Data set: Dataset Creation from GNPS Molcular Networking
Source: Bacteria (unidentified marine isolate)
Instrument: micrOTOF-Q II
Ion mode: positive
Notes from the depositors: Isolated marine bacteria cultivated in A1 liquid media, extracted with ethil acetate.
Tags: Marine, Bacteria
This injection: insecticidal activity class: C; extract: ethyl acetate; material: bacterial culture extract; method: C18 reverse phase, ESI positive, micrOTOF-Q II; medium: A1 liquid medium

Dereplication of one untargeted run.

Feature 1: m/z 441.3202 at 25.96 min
119.0463 9
121.0555 10
124.9351 8
133.0849 9
141.9577 8
148.0722 8
174.9414 10
286.2638 7
291.2303 60 C19H31O2+
292.0479 8
303.2113 9
313.7006 9
315.1808 100 C16H27O6+
316.1794 19
319.2440 7 C17H35O5+
325.0665 9
325.2307 14
327.2841 8 C20H39O3+
347.2592 8 C22H35O3+
349.2323 7
368.3365 7
380.0293 8
380.3705 9
383.0752 8
416.1554 8
423.3028 13
438.4104 11
439.4066 23
Interpretation: The ion is C25H45O6+. This ion alone may not settle the call. (p = 0.90)

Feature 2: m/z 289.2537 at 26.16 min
91.0499 37
93.0668 11
95.0819 34
97.0978 5
103.0509 19
105.0682 100 C8H9+
106.0722 11
107.0852 31 C8H11+
109.0998 37 C8H13+
111.0938 5
115.0508 7
117.0630 20
119.0853 45 C9H11+
120.0811 5
121.0969 14
130.0758 9
131.0846 14 C10H11+
133.1002 17 C10H13+
134.1034 6
135.1136 6
142.0747 5
145.0988 6 C11H13+
147.1151 8 C11H15+
149.1339 5
161.1346 8
271.2417 84 C20H31+
272.2465 24
273.2422 6
Interpretation: The ion is C20H33O+. (p = 1.00)

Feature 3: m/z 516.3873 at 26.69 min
105.0692 7 C8H9+
107.0780 5
119.0803 5
121.0690 11
133.0840 10
150.0668 5
261.2169 5 C18H29O+
269.1801 5
271.1533 6 C14H23O5+
291.2295 9
292.2257 5
305.2476 19
315.1739 10
316.1755 4
335.2504 6
344.1857 7
345.1951 5
349.2811 5
355.2221 8
357.2020 3
359.2061 100 C18H31O7+
360.2105 19
373.2229 7 C19H33O7+
433.1541 8
499.3591 57 C28H51O7+
499.5265 3
500.3626 17
514.2946 4
Interpretation: Ion C28H54NO7+, likely [M+NH4]+ of C28H50O7; structure open. (p = 0.94).
Chance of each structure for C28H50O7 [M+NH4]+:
- CCCCCCCCCCc1ccc(OCCOCCOCCOCCOCCOCCO)cc1, p=0.19
- other, p=0.81

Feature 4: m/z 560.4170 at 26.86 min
91.0495 7
105.0699 5 C8H9+
107.0734 4
119.0749 5
121.0668 14
133.0865 5
273.2248 5
287.2340 5 C20H31O+
291.2310 49 C19H31O2+
292.2344 12
305.2461 19 C20H33O2+
313.2025 7 C17H29O5+
315.1782 4
331.2621 4
335.2586 10
349.2740 9
350.2779 4
359.2039 8 C18H31O7+
399.2368 19
403.2309 46 C20H35O8+
404.2306 10 C19H34NO8+
417.2498 11 C21H37O8+
485.3427 5 C27H49O7+
525.3788 12 C30H53O7+
543.3884 100 C30H55O8+
544.3897 31
545.3915 6
560.4164 57 C30H58NO8+ (precursor)
Interpretation: Ion C30H58NO8+, likely [M+NH4]+ of C30H54O8; structure open. (p = 0.93)

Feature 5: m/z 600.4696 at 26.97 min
133.0884 10
283.1732 4 C12H27O7+
287.2389 2
291.2372 2
301.1398 4
301.2778 21
302.2718 7
305.2422 5
309.1893 4
311.2523 4
315.1578 2
327.1998 5 C14H31O8+
353.2224 2
371.2315 6
397.2408 4
415.2494 20 C18H39O10+
415.3746 2
416.2737 5
425.2120 2
447.2572 6
495.3815 5 C26H55O8+
539.4151 6 C28H59O9+
541.4197 2
583.4417 97 C30H63O10+
584.4446 40
585.4355 7
587.4244 23
600.4671 100 C30H66NO10+ (precursor)
Interpretation: The ion is C30H66NO10+. Likely class: Organooxygen compounds. (p = 0.96)

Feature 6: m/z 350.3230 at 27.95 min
89.0565 8
107.0676 8
111.1185 3
113.1293 3
125.1289 2
127.1464 6 C9H19+
133.0855 23
151.0963 57 C6H15O4+
271.2611 2
333.2995 100 C19H41O4+
334.3006 24
335.3038 3
Interpretation: Ion C19H44NO4+, likely [M+NH4]+ of C19H40O4; structure open. (p = 0.96).
Chance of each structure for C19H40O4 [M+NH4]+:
- 2-[2-(2-tridecoxyethoxy)ethoxy]ethanol, CCCCCCCCCCCCCOCCOCCOCCO, p=0.10
- 2-[2-[2-(11-methyldodecoxy)ethoxy]ethoxy]ethanol, CC(C)CCCCCCCCCCOCCOCCOCCO, p=0.04
- other, p=0.86

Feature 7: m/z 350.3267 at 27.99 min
89.0587 4
107.0704 7 C4H11O3+
111.1116 4
127.1470 3
133.0852 28
151.0973 50 C6H15O4+
152.1029 3
271.2662 4
333.2993 100 C19H41O4+
334.3007 17
335.3075 3
348.2241 2
Interpretation: Ion C19H44NO4+, likely [M+NH4]+ of C19H40O4; structure open. Likely class: Organooxygen compounds. (p = 0.98).
Chance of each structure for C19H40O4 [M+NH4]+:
- 2-[2-(2-tridecoxyethoxy)ethoxy]ethanol, CCCCCCCCCCCCCOCCOCCOCCO, p=0.31
- 2-[2-[2-(11-methyldodecoxy)ethoxy]ethoxy]ethanol, CC(C)CCCCCCCCCCOCCOCCOCCO, p=0.08
- other, p=0.61

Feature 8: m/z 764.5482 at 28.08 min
147.0805 4 C10H11O+
270.0227 4
305.2412 5
311.2442 6
317.2460 4 C21H33O2+
327.7549 4
329.2968 4
349.7681 5
350.2735 4
355.2699 12
356.2781 4 C20H38NO4+
357.2365 3
387.2334 3
423.2958 7
451.1915 4
478.2441 3
481.2504 6 C22H42O9P+
500.3972 3
573.3945 4
575.4983 12
577.5109 12
578.5236 3 C33H73NO4P+
613.4189 6
631.3974 3
747.5162 7 C40H76O10P+
748.5251 7
755.0258 5
764.5464 100 C40H79NO10P+ (precursor)
Interpretation: Level 4: C40H79NO10P+.
